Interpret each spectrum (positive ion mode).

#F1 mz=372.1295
strong (>30%): 124.0398 [C6H6NO2+] 268.0826 [C12H14NO6+] 372.1316 [C16H22NO9+ precursor] 250.0719 [C12H12NO5+] 147.0458 106.0295 [C6H4NO+]
medium (5-30%): 109.0301 251.0728 286.0973 327.1623 85.0283 [C4H5O2+] 232.0592 209.0747 209.0435 148.0464 269.0899 99.0446 [C5H7O2+]
weak (<5%): 81.0324 97.0290 [C5H5O2+] 125.0414 177.0584 201.0935 175.1119 194.0291 229.0954 308.1476 351.0751 131.0491
Annotation: Likely formula C16H21NO9 ([M+H]+, ion C16H22NO9+). Observed at 98 s.
Possible structures for C16H21NO9 [M+H]+ (probability): CC(C)(OC1OC(COC(=O)c2cccnc2)C(O)C(O)C1O)C(=O)O (in silico) 13% | not listed 87%

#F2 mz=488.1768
strong (>30%): 163.0395 [C9H7O3+] 325.0943 [C18H15NO5+•] 193.0497 [C10H9O4+] 179.0347 [C9H7O4+]
medium (5-30%): 355.1073 471.1517 [C21H27O12+ (loss of NH3)] 341.0884 [C15H17O9+] 259.0980 [C15H15O4+] 326.0912 164.0390 85.0295 [C4H5O2+] 435.1278 105.0338 [C7H5O+] 165.0500 180.0379 342.0936
weak (<5%): 193.0242 178.0277 194.0558 267.0042 334.0493 158.0834 333.9592 129.0552 [C6H9O3+] 115.0417 435.0649 133.0295 217.0515
Annotation: The ion is C21H30NO12+. Likely class: Coumarins and derivatives. Observed at 94 s.

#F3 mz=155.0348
strong (>30%): 155.0337 [C7H7O4+ precursor] 137.0238 [C7H5O3+ (loss of H2O)]
medium (5-30%): 138.0301 125.0067 130.9612 142.9621 133.9797 112.0471 128.0146 109.0294 [C6H5O2+ (loss of CH2O2)] 142.9852 131.9708
Annotation: Likely formula C7H6O4 ([M+H]+, ion C7H7O4+). Likely class: Benzene and substituted derivatives. Observed at 63 s.
Possible structures for C7H6O4 [M+H]+ (probability): 2,4-Dihydroxybenzoic acid, O=C(O)c1ccc(O)cc1O 16% | 2,5-dihydroxybenzoic acid, O=C(O)c1cc(O)ccc1O 8% | 2,6-Dihydroxybenzoic acid, O=C(O)c1c(O)cccc1O 8% | 2,3-Dihydroxybenzoic acid, O=C(O)c1cccc(O)c1O 6% | not listed 62%

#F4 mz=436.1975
strong (>30%): 436.1963 [C22H30NO8+ precursor] 256.1345 [C16H18NO2+]
medium (5-30%): 274.1443 [C16H20NO3+] 190.0857 [C11H12NO2+] 202.0861 [C12H12NO2+] 257.1367 226.0866 [C14H12NO2+] 172.0746 224.1058 176.0716 [C10H10NO2+] 193.0517 [C13H7NO+•] 275.1451
weak (<5%): 203.0911 105.0332 [C7H5O+] 309.0357 177.0535 160.1218 203.0161 371.0436 255.0346 256.0618 145.0486 241.0533 190.1603 257.1117 411.0745 171.1070 219.0197
Annotation: Likely formula C22H29NO8 ([M+H]+, ion C22H30NO8+). Likely class: Quinolines and derivatives. Observed at 98 s.

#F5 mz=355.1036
strong (>30%): 193.0498 [C10H9O4+]
medium (5-30%): 177.1131 131.1070 194.0530 133.0281 [C8H5O2+] 147.0414
weak (<5%): 353.1054 353.0721 233.0817 237.0308 178.0224 189.0566 194.0040 181.1115 185.0903 343.0882 95.0852 145.0500 157.1096
Annotation: Likely formula C16H18O9 ([M+H]+, ion C16H19O9+). Likely class: Coumarins and derivatives. Observed at 99 s.
Possible structures for C16H18O9 [M+H]+ (probability): daphnetin 7-O-methyl ether 8-glucoside, COc1ccc2ccc(=O)oc2c1OC1OC(CO)C(O)C(O)C1O 6% | Scopolin, COc1cc2ccc(=O)oc2cc1OC1OC(CO)C(O)C(O)C1O 4% | not listed 90%

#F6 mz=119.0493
strong (>30%): 119.0491 [C8H7O+ precursor]
medium (5-30%): 91.0552 [C7H7+ (loss of CO)] 95.0328
Annotation: The ion is C8H7O+. Possibly formed in the source. Observed at 74 s.

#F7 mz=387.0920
strong (>30%): 177.0548 [C10H9O3+]
medium (5-30%): 145.0289 [C9H5O2+] 178.0585 149.0602 [C9H9O2+]
weak (<5%): 207.0657 [C11H11O4+] 347.0758 146.0302 249.0699
Annotation: Likely formula C16H18O11 ([M+H]+, ion C16H19O11+). Observed at 86 s.
Possible structures for C16H18O11 [M+H]+ (probability): O-Feruloylgalactaric acid, COc1cc(C=CC(=O)OC(C(=O)O)C(O)C(O)C(O)C(=O)O)ccc1O 30% | not listed 70%

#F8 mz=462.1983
strong (>30%): 147.0652 [C6H11O4+] 129.0541 [C6H9O3+] 137.0597 [C8H9O2+] 85.0288 [C4H5O2+]
medium (5-30%): 309.1179 [C12H21O9+] 283.1150 249.1134 [C14H17O4+] 119.0501 [C8H7O+] 267.1241 [C14H19O5+] 273.0963 255.0949 462.2032 [C20H32NO11+ precursor] 148.0689 127.0431 265.1049 163.0604 [C6H11O5+] 261.0455 [C6H13O11+] 138.0612 111.0449 [C6H7O2+] 165.0764 [C6H13O5+] 252.0890
weak (<5%): 243.0553 145.0483 164.0872 251.0736 187.0466 86.0337 357.0850
Annotation: Likely formula C20H28O11 ([M+NH4]+, ion C20H32NO11+). Observed at 103 s.
Possible structures for C20H28O11 [M+NH4]+ (probability): CC(=O)c1ccc(OC2OC(CO)C(O)C(O)C2OC2OC(C)C(O)C(O)C2O)cc1 14% | CC(=O)c1ccc(OC2OC(COC3OC(C)C(O)C(O)C3O)C(O)C(O)C2O)cc1 4% | not listed 82%

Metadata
Organism or sample type: Citrus sinensis
Instrument: maXis 4G
Preparation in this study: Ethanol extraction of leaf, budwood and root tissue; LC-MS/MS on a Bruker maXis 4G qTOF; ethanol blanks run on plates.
Disease rating: 2
Health: Survivor
Extract: ethanol
Genotype: rootstock Sour Orange
Setting: orchard grove
Strain: Parson Brown scion
Material: Roots
Project: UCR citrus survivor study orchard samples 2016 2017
